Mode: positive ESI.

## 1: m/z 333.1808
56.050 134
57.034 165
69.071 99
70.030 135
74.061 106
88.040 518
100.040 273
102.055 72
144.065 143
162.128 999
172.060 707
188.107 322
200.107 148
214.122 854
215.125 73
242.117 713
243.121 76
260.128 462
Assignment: Ion C18H25N2O4+, likely [M+H]+ of C18H24N2O4; structure open. Retention 10.8 min.
Annotated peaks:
260.128: C15H18NO3+ (loss of C3H7NO)
242.117: C15H16NO2+ (loss of C3H9NO2)
214.122: C14H16NO+
200.107: C13H14NO+
188.107: C12H14NO+
172.060: C7H10NO4+
162.128: C11H16N+
144.065: C6H10NO3+
102.055: C4H8NO2+
100.040: C4H6NO2+
88.040: C3H6NO2+
74.061: C3H8NO+
70.030: C3H4NO+
69.071: C5H9+
57.034: C3H5O+
56.050: C3H6N+

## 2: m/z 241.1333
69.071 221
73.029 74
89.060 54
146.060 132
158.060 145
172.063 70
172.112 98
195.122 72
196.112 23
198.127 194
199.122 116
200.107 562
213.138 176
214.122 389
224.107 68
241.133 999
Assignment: Composition C15H17N2O+; not identified further. Retention 10.7 min.
Annotated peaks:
241.133: C15H17N2O+ precursor
224.107: C15H14NO+ (loss of NH3)
214.122: C14H16NO+ (loss of HCN)
213.138: C14H17N2+ (loss of CO)
200.107: C13H14NO+ (loss of C2H3N)
198.127: C14H16N+ (loss of HNCO)
196.112: C14H14N+ (loss of CH3NO)
172.112: C12H14N+ (loss of C3H3NO)
172.063: C10H8N2O+•
158.060: C10H8NO+ (loss of C5H9N)
146.060: C9H8NO+ (loss of C6H9N)
69.071: C5H9+

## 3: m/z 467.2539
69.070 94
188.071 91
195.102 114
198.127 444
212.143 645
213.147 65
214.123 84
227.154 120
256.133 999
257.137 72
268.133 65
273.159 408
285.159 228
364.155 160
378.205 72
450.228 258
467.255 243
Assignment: Best ion formula, uncertain: C27H35N2O5+. Retention 10.8 min.
Annotated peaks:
467.255: C27H35N2O5+ precursor
450.228: C27H32NO5+ (loss of NH3)
378.205: C24H28NO3+ (loss of C3H7NO2)
364.155: C22H22NO4+
285.159: C17H21N2O2+
273.159: C16H21N2O2+
268.133: C17H18NO2+
256.133: C16H18NO2+
227.154: C15H19N2+
214.123: C14H16NO+
212.143: C15H18N+
198.127: C14H16N+
195.102: C11H15O3+
188.071: C11H10NO2+
69.070: C5H9+

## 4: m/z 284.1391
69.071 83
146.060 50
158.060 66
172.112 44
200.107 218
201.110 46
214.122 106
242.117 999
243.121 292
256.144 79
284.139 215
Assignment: Composition C16H18N3O2+; not identified further. Retention 11.1 min.
Annotated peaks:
284.139: C16H18N3O2+ precursor
256.144: C15H18N3O+ (loss of CO)
242.117: C15H16NO2+ (loss of CH2N2)
214.122: C14H16NO+ (loss of C2H2N2O)
200.107: C13H14NO+ (loss of C3H4N2O)
172.112: C12H14N+
158.060: C10H8NO+
146.060: C9H8NO+
69.071: C5H9+

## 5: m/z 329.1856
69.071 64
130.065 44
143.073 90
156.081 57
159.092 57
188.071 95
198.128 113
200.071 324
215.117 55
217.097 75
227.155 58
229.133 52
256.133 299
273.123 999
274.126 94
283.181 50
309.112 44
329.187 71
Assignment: Ion C19H25N2O3+, likely [M+H]+ of C19H24N2O3; structure open. Retention 11.1 min.
Annotated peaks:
329.187: C19H25N2O3+ precursor
283.181: C18H23N2O+ (loss of CH2O2)
273.123: C15H17N2O3+ (loss of C4H8)
256.133: C16H18NO2+ (loss of C3H7NO)
229.133: C14H17N2O+
227.155: C15H19N2+
217.097: C12H13N2O2+
215.117: C13H15N2O+
200.071: C12H10NO2+
198.128: C14H16N+
188.071: C11H10NO2+
159.092: C10H11N2+
156.081: C11H10N+
130.065: C9H8N+
69.071: C5H9+

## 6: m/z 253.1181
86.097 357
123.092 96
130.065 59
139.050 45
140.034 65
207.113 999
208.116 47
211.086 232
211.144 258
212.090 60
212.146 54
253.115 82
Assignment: Ion C12H17N2O4+, likely [M+H]+ of C12H16N2O4; structure open. Class: Carboxylic acids and derivatives. Retention 10.6 min.
Annotated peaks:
207.113: C11H15N2O2+ (loss of CH2O2)
140.034: C6H6NO3+
139.050: C6H7N2O2+
130.065: C9H8N+
123.092: C7H11N2+
86.097: C5H12N+
Ranked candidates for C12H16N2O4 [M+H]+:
CCC(C)C(NC(=O)c1ncccc1O)C(=O)O 0.16
something else 0.84

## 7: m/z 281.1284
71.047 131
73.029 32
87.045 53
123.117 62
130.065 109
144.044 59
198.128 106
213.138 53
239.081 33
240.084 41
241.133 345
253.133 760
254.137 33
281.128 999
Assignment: Ion C17H17N2O2+, likely [M+H]+ of C17H16N2O2; structure open. Retention 10.6 min.
Annotated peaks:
281.128: C17H17N2O2+ precursor
253.133: C16H17N2O+ (loss of CO)
239.081: C14H11N2O2+ (loss of C3H6)
198.128: C14H16N+ (loss of C3HNO2)
144.044: C9H6NO+
130.065: C9H8N+
87.045: C4H7O2+
73.029: C3H5O2+

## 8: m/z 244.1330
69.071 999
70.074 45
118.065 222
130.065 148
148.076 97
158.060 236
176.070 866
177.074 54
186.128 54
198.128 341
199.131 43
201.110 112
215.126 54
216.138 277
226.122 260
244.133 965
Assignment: Composition C15H18NO2+; not identified further. Retention 11.1 min.
Annotated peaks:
244.133: C15H18NO2+ precursor
226.122: C15H16NO+ (loss of H2O)
216.138: C14H18NO+ (loss of CO)
198.128: C14H16N+ (loss of CH2O2)
186.128: C13H16N+ (loss of C2H2O2)
176.070: C10H10NO2+ (loss of C5H8)
158.060: C10H8NO+ (loss of C5H10O)
148.076: C9H10NO+ (loss of C6H8O)
130.065: C9H8N+
118.065: C8H8N+
69.071: C5H9+

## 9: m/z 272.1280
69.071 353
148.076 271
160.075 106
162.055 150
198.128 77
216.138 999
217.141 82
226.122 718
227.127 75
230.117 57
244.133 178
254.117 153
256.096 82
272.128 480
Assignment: Composition C16H18NO3+; not identified further. Retention 11.2 min.
Annotated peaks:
272.128: C16H18NO3+ precursor
256.096: C15H14NO3+ (loss of CH4)
254.117: C16H16NO2+ (loss of H2O)
244.133: C15H18NO2+ (loss of CO)
230.117: C14H16NO2+ (loss of C2H2O)
226.122: C15H16NO+ (loss of CH2O2)
216.138: C14H18NO+ (loss of C2O2)
198.128: C14H16N+ (loss of C2H2O3)
162.055: C9H8NO2+
160.075: C10H10NO+
148.076: C9H10NO+
69.071: C5H9+

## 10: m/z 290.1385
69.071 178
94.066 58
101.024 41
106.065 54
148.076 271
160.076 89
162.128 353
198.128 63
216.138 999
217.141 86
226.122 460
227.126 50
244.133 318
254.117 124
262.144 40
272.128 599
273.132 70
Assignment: Ion C16H20NO4+, likely [M+H]+ of C16H19NO4; structure open. Class: Benzene and substituted derivatives. Retention 11.0 min.
Annotated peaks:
272.128: C16H18NO3+ (loss of H2O)
262.144: C15H20NO3+ (loss of CO)
254.117: C16H16NO2+ (loss of 2 H2O)
244.133: C15H18NO2+ (loss of CH2O2)
226.122: C15H16NO+ (loss of CH2O2 + H2O)
216.138: C14H18NO+ (loss of C2H2O3)
198.128: C14H16N+ (loss of C2H4O4)
162.128: C11H16N+
160.076: C10H10NO+
148.076: C9H10NO+
106.065: C7H8N+
101.024: C4H5O3+
94.066: C6H8N+
69.071: C5H9+

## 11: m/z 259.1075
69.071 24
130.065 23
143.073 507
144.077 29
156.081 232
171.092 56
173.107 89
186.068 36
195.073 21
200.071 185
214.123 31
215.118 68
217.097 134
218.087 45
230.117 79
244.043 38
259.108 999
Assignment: Composition C14H15N2O3+; not identified further. Class: Carboxylic acids and derivatives. Retention 10.6 min.
Annotated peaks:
259.108: C14H15N2O3+ precursor
217.097: C12H13N2O2+ (loss of C2H2O)
215.118: C13H15N2O+ (loss of CO2)
200.071: C12H10NO2+ (loss of C2H5NO)
173.107: C11H13N2+ (loss of C3H2O3)
171.092: C11H11N2+ (loss of C3H4O3)
156.081: C11H10N+
143.073: C10H9N+•
130.065: C9H8N+
69.071: C5H9+

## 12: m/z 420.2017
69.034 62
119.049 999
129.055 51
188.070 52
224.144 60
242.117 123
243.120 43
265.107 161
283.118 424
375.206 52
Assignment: Ion C22H30NO7+, likely [M+NH4]+ of C22H26O7; structure open. Class: Benzene and substituted derivatives. Retention 10.7 min.
Annotated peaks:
283.118: C14H19O6+
265.107: C14H17O5+
242.117: C15H16NO2+
224.144: C16H18N+
188.070: C11H10NO2+
129.055: C6H9O3+
119.049: C8H7O+
69.034: C4H5O+

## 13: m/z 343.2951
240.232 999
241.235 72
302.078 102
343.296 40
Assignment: Composition C19H39N2O3+; not identified further. Class: Carboxylic acids and derivatives. Retention 10.9 min.
Annotated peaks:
343.296: C19H39N2O3+ precursor
240.232: C15H30NO+

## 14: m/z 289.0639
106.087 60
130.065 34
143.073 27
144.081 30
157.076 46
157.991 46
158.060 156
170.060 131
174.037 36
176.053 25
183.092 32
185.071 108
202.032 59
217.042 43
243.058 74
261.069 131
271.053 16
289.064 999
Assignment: Composition C14H13N2O3S+; not identified further. Retention 10.7 min.
Annotated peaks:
289.064: C14H13N2O3S+ precursor
271.053: C14H11N2O2S+ (loss of H2O)
261.069: C13H13N2O2S+ (loss of CO)
243.058: C13H11N2OS+ (loss of CH2O2)
217.042: C11H9N2OS+ (loss of C3H4O2)
202.032: C11H8NOS+ (loss of C3H5NO2)
185.071: C11H9N2O+
183.092: C12H11N2+
176.053: C10H10NS+
174.037: C10H8NS+
170.060: C11H8NO+
158.060: C10H8NO+
157.991: C5H4NO3S+
157.076: C10H9N2+
144.081: C10H10N+
143.073: C10H9N+•
130.065: C9H8N+

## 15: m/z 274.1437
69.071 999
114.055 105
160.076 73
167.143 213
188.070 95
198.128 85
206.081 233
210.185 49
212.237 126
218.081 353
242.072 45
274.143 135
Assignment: Ion C16H20NO3+, likely [M+H]+ of C16H19NO3; structure open. Class: Indoles and derivatives. Retention 10.8 min.
Annotated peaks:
274.143: C16H20NO3+ precursor
218.081: C12H12NO3+ (loss of C4H8)
206.081: C11H12NO3+ (loss of C5H8)
198.128: C14H16N+ (loss of C2H4O3)
188.070: C11H10NO2+ (loss of C5H10O)
160.076: C10H10NO+
114.055: C5H8NO2+
69.071: C5H9+
Ranked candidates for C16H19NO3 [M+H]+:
CC(C)=CCc1ccc2c(CC(O)C(=O)O)c[nH]c2c1 (in silico) 0.11
something else 0.89

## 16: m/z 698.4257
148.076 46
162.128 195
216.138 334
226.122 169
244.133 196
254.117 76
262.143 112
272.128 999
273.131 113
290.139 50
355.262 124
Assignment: Unknown. Retention 11.0 min.

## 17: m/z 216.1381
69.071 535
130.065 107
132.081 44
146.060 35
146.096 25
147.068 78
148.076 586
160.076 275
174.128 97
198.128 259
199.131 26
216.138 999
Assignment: Composition C14H18NO+; not identified further. Possibly an in-source product of scan 16. Retention 11.0 min.
Annotated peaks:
216.138: C14H18NO+ precursor
198.128: C14H16N+ (loss of H2O)
174.128: C12H16N+ (loss of C2H2O)
160.076: C10H10NO+ (loss of C4H8)
148.076: C9H10NO+ (loss of C5H8)
147.068: C9H9NO+•
146.096: C10H12N+ (loss of C4H6O)
146.060: C9H8NO+ (loss of C5H10)
132.081: C9H10N+ (loss of C5H8O)
130.065: C9H8N+ (loss of C5H10O)
69.071: C5H9+

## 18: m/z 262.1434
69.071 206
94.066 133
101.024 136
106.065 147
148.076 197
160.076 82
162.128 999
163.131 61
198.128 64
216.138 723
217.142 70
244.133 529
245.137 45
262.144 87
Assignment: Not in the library, but it fragments like 3-[N-(4-methylphenyl)carbamoyl]propanoic acid (Cc1ccc(NC(=O)CCC(=O)O)cc1) offset by +54.0470 = +C4H6. (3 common, 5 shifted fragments) That gives C15H19NO3 ([M+H]+). The formula is firmer than the structure. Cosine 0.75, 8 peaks. Retention 11.0 min.
Annotated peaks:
262.144: C15H20NO3+ precursor
244.133: C15H18NO2+ (loss of H2O)
216.138: C14H18NO+ (loss of CH2O2)
198.128: C14H16N+ (loss of CH2O2 + H2O)
162.128: C11H16N+
106.065: C7H8N+
101.024: C4H5O3+

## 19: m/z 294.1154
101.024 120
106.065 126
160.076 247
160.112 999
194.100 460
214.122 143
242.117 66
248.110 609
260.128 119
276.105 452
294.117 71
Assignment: Ion C15H20NO3S+, likely [M+H]+ of C15H19NO3S; structure open. Retention 11.1 min.
Annotated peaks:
294.117: C15H20NO3S+ precursor
276.105: C15H18NO2S+ (loss of H2O)
260.128: C15H18NO3+ (loss of H2S)
248.110: C14H18NOS+ (loss of CH2O2)
242.117: C15H16NO2+ (loss of H4OS)
214.122: C14H16NO+ (loss of CH4O2S)
194.100: C11H16NS+
160.112: C11H14N+
160.076: C10H10NO+
106.065: C7H8N+
101.024: C4H5O3+

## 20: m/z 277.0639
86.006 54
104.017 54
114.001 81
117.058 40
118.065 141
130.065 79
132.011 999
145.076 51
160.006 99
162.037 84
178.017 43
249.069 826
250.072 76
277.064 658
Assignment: Composition C13H13N2O3S+; not identified further. Retention 10.7 min.
Annotated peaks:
277.064: C13H13N2O3S+ precursor
249.069: C12H13N2O2S+ (loss of CO)
162.037: C9H8NS+
160.006: C5H6NO3S+
145.076: C9H9N2+
132.011: C4H6NO2S+
130.065: C9H8N+
118.065: C8H8N+
114.001: C4H4NOS+
104.017: C3H6NOS+
86.006: C3H4NS+

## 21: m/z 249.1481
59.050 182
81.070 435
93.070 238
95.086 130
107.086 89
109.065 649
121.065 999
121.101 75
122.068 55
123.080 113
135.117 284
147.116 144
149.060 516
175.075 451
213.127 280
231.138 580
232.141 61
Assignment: Composition C15H21O3+; not identified further. Retention 11.1 min.
Annotated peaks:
231.138: C15H19O2+ (loss of H2O)
213.127: C15H17O+ (loss of 2 H2O)
175.075: C11H11O2+ (loss of C4H10O)
149.060: C9H9O2+
147.116: C11H15+
135.117: C10H15+
123.080: C8H11O+
121.101: C9H13+
121.065: C8H9O+
109.065: C7H9O+
107.086: C8H11+
95.086: C7H11+
93.070: C7H9+
81.070: C6H9+
59.050: C3H7O+

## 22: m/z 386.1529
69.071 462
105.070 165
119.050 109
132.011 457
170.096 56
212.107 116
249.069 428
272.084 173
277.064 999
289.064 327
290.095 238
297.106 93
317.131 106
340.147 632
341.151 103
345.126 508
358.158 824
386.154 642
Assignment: Best ion formula, uncertain: C20H24N3O3S+. Retention 10.9 min.
Annotated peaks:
386.154: C20H24N3O3S+ precursor
358.158: C19H24N3O2S+ (loss of CO)
345.126: C18H21N2O3S+ (loss of C2H3N)
340.147: C19H22N3OS+ (loss of CH2O2)
317.131: C17H21N2O2S+ (loss of C3H3NO)
297.106: C17H17N2OS+ (loss of C3H7NO2)
290.095: C14H16N3O2S+ (loss of C6H8O)
289.064: C14H13N2O3S+ (loss of C6H11N)
277.064: C13H13N2O3S+
272.084: C14H14N3OS+
249.069: C12H13N2O2S+
170.096: C12H12N+
132.011: C4H6NO2S+
119.050: C8H7O+
105.070: C8H9+
69.071: C5H9+

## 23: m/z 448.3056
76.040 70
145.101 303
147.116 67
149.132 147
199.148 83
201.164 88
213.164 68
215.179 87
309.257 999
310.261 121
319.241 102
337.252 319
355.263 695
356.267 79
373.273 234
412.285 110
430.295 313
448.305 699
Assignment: Composition C26H42NO5+; not identified further. Class: Steroids and steroid derivatives. Retention 10.7 min.
Annotated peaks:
448.305: C26H42NO5+ precursor
430.295: C26H40NO4+ (loss of H2O)
412.285: C26H38NO3+ (loss of 2 H2O)
373.273: C24H37O3+ (loss of C2H5NO2)
355.263: C24H35O2+ (loss of C2H7NO3)
337.252: C24H33O+
319.241: C24H31+
309.257: C23H33+
215.179: C16H23+
213.164: C16H21+
201.164: C15H21+
199.148: C15H19+
149.132: C11H17+
147.116: C11H15+
145.101: C11H13+
76.040: C2H6NO2+

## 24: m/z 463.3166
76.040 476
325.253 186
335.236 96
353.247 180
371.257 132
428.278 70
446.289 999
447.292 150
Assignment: Ion C26H43N2O5+, likely [M+NH4]+ of C26H39NO5; structure open. Class: Steroids and steroid derivatives. Retention 10.8 min.
Annotated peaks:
446.289: C26H40NO5+ (loss of NH3)
428.278: C26H38NO4+ (loss of H2O + NH3)
371.257: C24H35O3+ (loss of C2H8N2O2)
353.247: C24H33O2+
335.236: C24H31O+
325.253: C23H33O+
76.040: C2H6NO2+
Ranked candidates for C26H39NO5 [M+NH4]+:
CC(CCC(=O)NCC(=O)O)C1CCC2C3C(=O)CC4CC(=O)CCC4(C)C3CCC12C (in silico) 0.09
CC(CCC(=O)NCC(=O)O)C1CCC2C3CCC4CC(=O)CCC4(C)C3C(=O)CC12C (in silico) 0.03
something else 0.88

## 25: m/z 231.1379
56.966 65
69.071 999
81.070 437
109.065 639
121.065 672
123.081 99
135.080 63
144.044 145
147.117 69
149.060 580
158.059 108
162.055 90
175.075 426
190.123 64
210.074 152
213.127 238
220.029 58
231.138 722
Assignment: Composition C15H19O2+; not identified further. Retention 11.2 min.
Annotated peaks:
231.138: C15H19O2+ precursor
213.127: C15H17O+ (loss of H2O)
175.075: C11H11O2+ (loss of C4H8)
149.060: C9H9O2+ (loss of C6H10)
147.117: C11H15+ (loss of C4H4O2)
135.080: C9H11O+ (loss of C6H8O)
123.081: C8H11O+
121.065: C8H9O+
109.065: C7H9O+
81.070: C6H9+
69.071: C5H9+

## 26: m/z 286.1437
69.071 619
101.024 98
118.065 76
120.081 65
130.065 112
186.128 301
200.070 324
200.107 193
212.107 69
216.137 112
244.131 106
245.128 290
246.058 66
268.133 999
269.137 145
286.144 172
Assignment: Ion C17H20NO3+, likely [M+H]+ of C17H19NO3; structure open. Class: Indoles and derivatives. Retention 11.2 min.
Annotated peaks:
286.144: C17H20NO3+ precursor
268.133: C17H18NO2+ (loss of H2O)
216.137: C14H18NO+ (loss of C3H2O2)
212.107: C14H14NO+ (loss of C3H6O2)
200.107: C13H14NO+ (loss of C4H6O2)
200.070: C12H10NO2+ (loss of C5H10O)
186.128: C13H16N+
130.065: C9H8N+
120.081: C8H10N+
118.065: C8H8N+
101.024: C4H5O3+
69.071: C5H9+
Ranked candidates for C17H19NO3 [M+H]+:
CC(C)=CCc1ccc2[nH]cc(C(=O)CCC(=O)O)c2c1 (in silico) 0.07
CC(C)=CCc1ccc2c(C(=O)CCC(=O)O)c[nH]c2c1 (in silico) 0.03
CC(C)=CCn1cc(C(=O)CCC(=O)O)c2ccccc21 (in silico) 0.03
something else 0.87

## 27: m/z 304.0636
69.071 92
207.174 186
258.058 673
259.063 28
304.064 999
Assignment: Ion C15H14NO4S+, likely [M+H]+ of C15H13NO4S; structure open. Retention 10.6 min.
Annotated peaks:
304.064: C15H14NO4S+ precursor
258.058: C14H12NO2S+ (loss of CH2O2)
69.071: C5H9+

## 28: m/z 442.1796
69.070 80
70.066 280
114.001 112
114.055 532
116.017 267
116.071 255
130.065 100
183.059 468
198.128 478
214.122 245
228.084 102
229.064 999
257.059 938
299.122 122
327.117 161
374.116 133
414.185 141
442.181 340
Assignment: Ion C23H28N3O4S+, likely [M+H]+ of C23H27N3O4S; structure open. Retention 10.8 min.
Annotated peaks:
442.181: C23H28N3O4S+ precursor
414.185: C22H28N3O3S+ (loss of CO)
374.116: C18H20N3O4S+ (loss of C5H8)
327.117: C18H19N2O2S+
299.122: C17H19N2OS+
257.059: C10H13N2O4S+
228.084: C14H14NS+
214.122: C14H16NO+
198.128: C14H16N+
183.059: C8H11N2OS+
130.065: C9H8N+
116.071: C5H10NO2+
116.017: C4H6NOS+
114.055: C5H8NO2+
114.001: C4H4NOS+
70.066: C4H8N+
69.070: C5H9+

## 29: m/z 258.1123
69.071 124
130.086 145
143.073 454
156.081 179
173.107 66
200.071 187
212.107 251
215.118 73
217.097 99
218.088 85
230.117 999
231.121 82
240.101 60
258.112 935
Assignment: Ion C15H16NO3+, likely [M+H]+ of C15H15NO3; structure open. Retention 10.7 min.
Annotated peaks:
258.112: C15H16NO3+ precursor
240.101: C15H14NO2+ (loss of H2O)
230.117: C14H16NO2+ (loss of CO)
212.107: C14H14NO+ (loss of CH2O2)
200.071: C12H10NO2+ (loss of C3H6O)
156.081: C11H10N+
143.073: C10H9N+•
69.071: C5H9+
Ranked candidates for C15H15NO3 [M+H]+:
3-(3-formyl-2,5-dimethylpyrrol-1-yl)-4-methylbenzoic acid, Cc1ccc(C(=O)O)cc1-n1c(C)cc(C=O)c1C 0.36
something else 0.64

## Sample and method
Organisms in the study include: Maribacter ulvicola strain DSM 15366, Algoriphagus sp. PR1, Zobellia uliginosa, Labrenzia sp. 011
Extract: SPE with methanol steps (20, 50, 100%)
Medium: marine broth
Dataset: SPE extracts of four marine bacteria cultured in marine broth
